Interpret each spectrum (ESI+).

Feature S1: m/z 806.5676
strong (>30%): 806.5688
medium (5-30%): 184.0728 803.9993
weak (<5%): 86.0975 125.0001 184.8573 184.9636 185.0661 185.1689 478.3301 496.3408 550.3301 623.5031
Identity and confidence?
Lipid: PC 38:6 (C46H80NO8P, [M+H]+). RT 6.1 min.
Assigned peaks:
m/z 125.0001 C2H6O4P+
m/z 184.0728 C5H15NO4P+
m/z 550.3301 C30H49NO6P+
m/z 806.5688 C46H81NO8P+ precursor

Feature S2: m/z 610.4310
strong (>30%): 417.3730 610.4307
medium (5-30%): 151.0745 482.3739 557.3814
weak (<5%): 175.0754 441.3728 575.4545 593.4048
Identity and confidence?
Likely formula C34H56O8 ([M+NH4]+, ion C34H60NO8+). Likely class: Prenol lipids. RT 3.0 min.
Assigned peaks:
m/z 151.0745 C9H11O2+
m/z 417.3730 C28H49O2+
m/z 441.3728 C30H49O2+
m/z 482.3739 C32H50O3+•
m/z 557.3814 C34H53O6+ loss of 2 H2O + NH3
m/z 593.4048 C34H57O8+ loss of NH3
m/z 610.4307 C34H60NO8+ precursor
Structure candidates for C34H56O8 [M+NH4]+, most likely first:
Cc1c(OC2OC(C(=O)O)C(O)C(O)C2O)cc2c(c1C)OC(C)(CCCC(C)CCCC(C)CCCC(C)C)CC2 (in silico), p=19%
none of these, p=81%

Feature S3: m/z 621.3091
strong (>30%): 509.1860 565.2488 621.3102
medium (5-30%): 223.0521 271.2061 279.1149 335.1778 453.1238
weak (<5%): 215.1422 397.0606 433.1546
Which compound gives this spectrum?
Likely formula C33H50O7P2 ([M+H]+, ion C33H51O7P2+). Likely class: Benzene and substituted derivatives. RT 4.8 min.
Assigned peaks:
m/z 215.1422 C15H19O+
m/z 223.0521 C11H12O3P+
m/z 271.2061 C19H27O+
m/z 397.0606 C17H19O7P2+
m/z 433.1546 C19H31O7P2+
m/z 453.1238 C21H27O7P2+
m/z 509.1860 C25H35O7P2+
m/z 565.2488 C29H43O7P2+ loss of C4H8
m/z 621.3102 C33H51O7P2+ precursor
Structure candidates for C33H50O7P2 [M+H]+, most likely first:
CC(C)(C)c1ccc(OP2OCC3(CO2)COP(=O)(Oc2ccc(C(C)(C)C)cc2C(C)(C)C)OC3)c(C(C)(C)C)c1, p=30%
CC(C)(C)c1ccc(OP2(=O)OCC3(CO2)COP(=O)(c2ccc(C(C)(C)C)cc2C(C)(C)C)OC3)c(C(C)(C)C)c1 (in silico), p=4%
none of these, p=66%

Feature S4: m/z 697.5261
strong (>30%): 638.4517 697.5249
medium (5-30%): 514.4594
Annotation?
[M+Na]+ of SM 32:1;O2, C37H75N2O6P. RT 5.1 min.
Assigned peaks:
m/z 638.4517 C34H66NNaO6P+ loss of C3H9N
m/z 697.5249 C37H75N2NaO6P+ precursor

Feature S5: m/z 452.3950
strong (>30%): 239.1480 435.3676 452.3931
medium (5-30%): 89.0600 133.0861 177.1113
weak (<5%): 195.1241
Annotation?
Likely formula C24H50O6 ([M+NH4]+, ion C24H54NO6+). RT 2.6 min.
Assigned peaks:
m/z 239.1480 C10H23O6+
m/z 435.3676 C24H51O6+ loss of NH3
m/z 452.3931 C24H54NO6+ precursor
Structure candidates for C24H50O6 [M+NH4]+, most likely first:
CCCCCCCCCCCCCCOCCOCCOCCOCCOCCO, p=43%
CCCCCCCCCCCCC(C)OCCOCCOCCOCCOCCO (in silico), p=5%
none of these, p=52%

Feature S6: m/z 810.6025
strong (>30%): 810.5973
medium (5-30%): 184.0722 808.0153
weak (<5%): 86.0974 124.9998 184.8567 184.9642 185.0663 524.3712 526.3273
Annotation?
PC 38:4, C46H84NO8P, [M+H]+; phosphatidylcholine by its class-specific fragments. Only the total of carbons and double bonds is known. RT 6.8 min.
Assigned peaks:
m/z 124.9998 C2H6O4P+
m/z 184.0722 C5H15NO4P+
m/z 524.3712 C26H55NO7P+
m/z 526.3273 C28H49NO6P+
m/z 810.5973 C46H85NO8P+ precursor

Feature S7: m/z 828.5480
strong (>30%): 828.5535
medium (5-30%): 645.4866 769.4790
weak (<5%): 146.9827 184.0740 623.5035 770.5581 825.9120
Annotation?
Likely formula C46H80NO8P ([M+Na]+, ion C46H80NNaO8P+). RT 5.9 min.
Assigned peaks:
m/z 769.4790 C43H71NaO8P+ loss of C3H9N
m/z 828.5535 C46H80NNaO8P+ precursor

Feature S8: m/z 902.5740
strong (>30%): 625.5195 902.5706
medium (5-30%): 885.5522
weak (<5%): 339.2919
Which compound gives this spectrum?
Likely formula C47H81O13P ([M+NH4]+, ion C47H85NO13P+). RT 5.5 min.
Assigned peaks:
m/z 625.5195 C41H69O4+
m/z 885.5522 C47H82O13P+ loss of NH3
m/z 902.5706 C47H85NO13P+ precursor

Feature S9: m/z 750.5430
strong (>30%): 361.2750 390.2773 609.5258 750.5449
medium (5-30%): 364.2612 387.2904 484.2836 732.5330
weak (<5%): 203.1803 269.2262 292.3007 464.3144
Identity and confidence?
Likely formula C43H76NO7P ([M+H]+, ion C43H77NO7P+). RT 6.8 min.
Assigned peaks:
m/z 292.3007 C20H38N+
m/z 387.2904 C25H39O3+
m/z 484.2836 C25H43NO6P+
m/z 609.5258 C41H69O3+
m/z 732.5330 C43H75NO6P+ loss of H2O
m/z 750.5449 C43H77NO7P+ precursor

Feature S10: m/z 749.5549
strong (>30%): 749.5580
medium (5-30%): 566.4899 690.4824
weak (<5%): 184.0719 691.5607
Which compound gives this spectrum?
Likely formula C41H79N2O6P ([M+Na]+, ion C41H79N2NaO6P+). RT 5.5 min.
Assigned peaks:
m/z 690.4824 C38H70NNaO6P+ loss of C3H9N
m/z 749.5580 C41H79N2NaO6P+ precursor

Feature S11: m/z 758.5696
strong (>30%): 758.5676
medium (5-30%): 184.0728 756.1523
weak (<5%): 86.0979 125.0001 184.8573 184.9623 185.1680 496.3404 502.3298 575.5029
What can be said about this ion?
PC 34:2, C42H80NO8P, [M+H]+; phosphatidylcholine by its class-specific fragments. Sum composition; the individual chains are not resolved. RT 6.2 min.
Assigned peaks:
m/z 125.0001 C2H6O4P+
m/z 184.0728 C5H15NO4P+
m/z 496.3404 C24H51NO7P+
m/z 758.5676 C42H81NO8P+ precursor

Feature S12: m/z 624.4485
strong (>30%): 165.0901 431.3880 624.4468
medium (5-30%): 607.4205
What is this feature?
Likely formula C35H58O8 ([M+NH4]+, ion C35H62NO8+). Likely class: Prenol lipids. RT 3.2 min.
Assigned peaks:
m/z 165.0901 C10H13O2+
m/z 431.3880 C29H51O2+
m/z 607.4205 C35H59O8+ loss of NH3
m/z 624.4468 C35H62NO8+ precursor
Structure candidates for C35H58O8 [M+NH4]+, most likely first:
Cc1c(C)c2c(c(C)c1OC1OC(C(=O)O)C(O)C(O)C1O)CCC(C)(CCCC(C)CCCC(C)CCCC(C)C)O2 (in silico), p=23%
none of these, p=77%

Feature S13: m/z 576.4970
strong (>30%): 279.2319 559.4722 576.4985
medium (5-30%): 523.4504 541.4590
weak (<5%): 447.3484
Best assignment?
Likely formula C36H62O4 ([M+NH4]+, ion C36H66NO4+). Likely class: Fatty Acyls. RT 4.1 min.
Assigned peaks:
m/z 279.2319 C18H31O2+
m/z 523.4504 C36H59O2+ loss of 2 H2O + NH3
m/z 541.4590 C36H61O3+ loss of H2O + NH3
m/z 559.4722 C36H63O4+ loss of NH3
m/z 576.4985 C36H66NO4+ precursor

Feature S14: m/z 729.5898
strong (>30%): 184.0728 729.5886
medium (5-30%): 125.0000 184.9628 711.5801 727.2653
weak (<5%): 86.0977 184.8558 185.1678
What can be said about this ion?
Level 3: SM 36:2;O2 | C41H81N2O6P | [M+H]+. Only the total of carbons and double bonds is known. RT 6.0 min.
Assigned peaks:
m/z 125.0000 C2H6O4P+
m/z 184.0728 C5H15NO4P+
m/z 711.5801 C41H80N2O5P+ loss of H2O
m/z 729.5886 C41H82N2O6P+ precursor

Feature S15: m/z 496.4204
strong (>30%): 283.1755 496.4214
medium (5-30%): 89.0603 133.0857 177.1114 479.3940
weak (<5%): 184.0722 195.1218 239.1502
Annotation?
Likely formula C26H54O7 ([M+NH4]+, ion C26H58NO7+). Likely class: Organooxygen compounds. RT 2.4 min.
Assigned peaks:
m/z 283.1755 C12H27O7+
m/z 479.3940 C26H55O7+ loss of NH3
m/z 496.4214 C26H58NO7+ precursor
Structure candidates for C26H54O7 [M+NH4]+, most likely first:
3,6,9,12,15,18-Hexaoxadotriacontan-1-ol, CCCCCCCCCCCCCCOCCOCCOCCOCCOCCOCCO, p=30%
CCCCCCCCCCCCC(C)OCCOCCOCCOCCOCCOCCO (in silico), p=7%
none of these, p=63%

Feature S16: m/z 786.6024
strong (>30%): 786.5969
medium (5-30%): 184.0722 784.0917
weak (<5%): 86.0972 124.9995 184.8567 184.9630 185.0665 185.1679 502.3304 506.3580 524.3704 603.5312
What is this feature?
Lipid: PC 36:2 (C44H84NO8P, [M+H]+). Sum composition; the individual chains are not resolved. RT 6.8 min.
Assigned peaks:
m/z 86.0972 C5H12N+
m/z 124.9995 C2H6O4P+
m/z 184.0722 C5H15NO4P+
m/z 524.3704 C26H55NO7P+
m/z 603.5312 C39H71O4+
m/z 786.5969 C44H85NO8P+ precursor

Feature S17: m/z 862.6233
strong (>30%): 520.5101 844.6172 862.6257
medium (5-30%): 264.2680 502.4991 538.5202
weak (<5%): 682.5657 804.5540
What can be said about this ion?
[M+H]+ of Hex2Cer 18:1;O2/16:0, C46H87NO13; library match, given at the level the spectrum supports. RT 5.9 min.
Assigned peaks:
m/z 264.2680 C18H34N+
m/z 502.4991 C34H64NO+
m/z 520.5101 C34H66NO2+
m/z 538.5202 C34H68NO3+
m/z 844.6172 C46H86NO12+ loss of H2O
m/z 862.6257 C46H88NO13+ precursor

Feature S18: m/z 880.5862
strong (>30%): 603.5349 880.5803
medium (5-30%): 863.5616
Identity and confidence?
Likely formula C45H83O13P ([M+NH4]+, ion C45H87NO13P+). Likely class: Glycerophospholipids. RT 6.0 min.
Assigned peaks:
m/z 603.5349 C39H71O4+
m/z 863.5616 C45H84O13P+ loss of NH3
m/z 880.5803 C45H87NO13P+ precursor

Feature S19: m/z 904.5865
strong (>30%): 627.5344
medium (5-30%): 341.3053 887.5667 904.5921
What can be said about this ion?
Likely formula C47H83O13P ([M+NH4]+, ion C47H87NO13P+). RT 5.9 min.
Assigned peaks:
m/z 341.3053 C21H41O3+
m/z 627.5344 C41H71O4+
m/z 887.5667 C47H84O13P+ loss of NH3
m/z 904.5921 C47H87NO13P+ precursor

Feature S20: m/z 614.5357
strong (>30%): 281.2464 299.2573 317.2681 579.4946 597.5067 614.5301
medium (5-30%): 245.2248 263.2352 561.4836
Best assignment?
Likely formula C36H68O6 ([M+NH4]+, ion C36H72NO6+). RT 2.9 min.
Assigned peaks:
m/z 245.2248 C18H29+
m/z 263.2352 C18H31O+
m/z 281.2464 C18H33O2+
m/z 299.2573 C18H35O3+
m/z 317.2681 C18H37O4+
m/z 561.4836 C36H65O4+ loss of 2 H2O + NH3
m/z 579.4946 C36H67O5+ loss of H2O + NH3
m/z 597.5067 C36H69O6+ loss of NH3
m/z 614.5301 C36H72NO6+ precursor

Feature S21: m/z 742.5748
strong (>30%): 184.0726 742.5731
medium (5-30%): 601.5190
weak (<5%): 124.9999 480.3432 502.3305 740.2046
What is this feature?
[M+H]+ of PC O-34:3, C42H80NO7P (rule-based lipid annotation). Sum composition; the individual chains are not resolved. RT 6.6 min.
Assigned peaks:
m/z 124.9999 C2H6O4P+
m/z 184.0726 C5H15NO4P+
m/z 480.3432 C24H51NO6P+
m/z 502.3305 C26H49NO6P+
m/z 601.5190 C39H69O4+
m/z 742.5731 C42H81NO7P+ precursor

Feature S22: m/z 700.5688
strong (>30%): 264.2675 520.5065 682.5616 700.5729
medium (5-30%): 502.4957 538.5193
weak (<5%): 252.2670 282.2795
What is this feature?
Head-group and chain ions give hexosylceramide: HexCer 18:1;O2/16:0, C40H77NO8, [M+H]+. Double-bond positions are not determined. RT 6.2 min.
Assigned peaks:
m/z 264.2675 C18H34N+
m/z 502.4957 C34H64NO+
m/z 520.5065 C34H66NO2+
m/z 538.5193 C34H68NO3+
m/z 682.5616 C40H76NO7+ loss of H2O
m/z 700.5729 C40H78NO8+ precursor

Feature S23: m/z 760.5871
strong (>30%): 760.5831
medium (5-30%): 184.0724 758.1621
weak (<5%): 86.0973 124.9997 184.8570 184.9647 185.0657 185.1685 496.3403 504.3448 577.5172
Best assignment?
Lipid: PC 34:1 (C42H82NO8P, [M+H]+). Sum composition; the individual chains are not resolved. RT 6.7 min.
Assigned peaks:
m/z 124.9997 C2H6O4P+
m/z 184.0724 C5H15NO4P+
m/z 496.3403 C24H51NO7P+
m/z 504.3448 C26H51NO6P+
m/z 577.5172 C37H69O4+
m/z 760.5831 C42H83NO8P+ precursor

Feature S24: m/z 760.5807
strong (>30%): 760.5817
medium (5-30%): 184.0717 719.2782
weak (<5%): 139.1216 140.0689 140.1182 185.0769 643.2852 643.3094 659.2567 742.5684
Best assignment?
phosphatidylcholine; PC 34:1; C42H82NO8P; [M+H]+. RT 4.7 min.
Assigned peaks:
m/z 184.0717 C9H12O4+•
m/z 760.5817 C42H83NO8P+ precursor

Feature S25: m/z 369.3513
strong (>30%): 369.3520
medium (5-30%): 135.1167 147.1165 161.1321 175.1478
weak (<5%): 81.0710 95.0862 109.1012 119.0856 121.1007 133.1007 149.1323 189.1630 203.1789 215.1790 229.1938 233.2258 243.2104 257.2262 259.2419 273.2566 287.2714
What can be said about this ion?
Composition C27H45+; not identified further. RT 6.0 min.
Assigned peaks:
m/z 95.0862 C7H11+
m/z 109.1012 C8H13+
m/z 119.0856 C9H11+
m/z 121.1007 C9H13+
m/z 133.1007 C10H13+
m/z 135.1167 C10H15+
m/z 147.1165 C11H15+
m/z 149.1323 C11H17+
m/z 161.1321 C12H17+
m/z 175.1478 C13H19+
m/z 189.1630 C14H21+
m/z 203.1789 C15H23+
m/z 215.1790 C16H23+
m/z 229.1938 C17H25+
m/z 233.2258 C17H29+
m/z 243.2104 C18H27+
m/z 257.2262 C19H29+
m/z 259.2419 C19H31+
m/z 273.2566 C20H33+ loss of C7H12
m/z 287.2714 C21H35+ loss of C6H10
m/z 369.3520 C27H45+ precursor

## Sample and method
Method: reversed-phase LC-MS positive mode QTOF
Run type: pooled QC
Dataset: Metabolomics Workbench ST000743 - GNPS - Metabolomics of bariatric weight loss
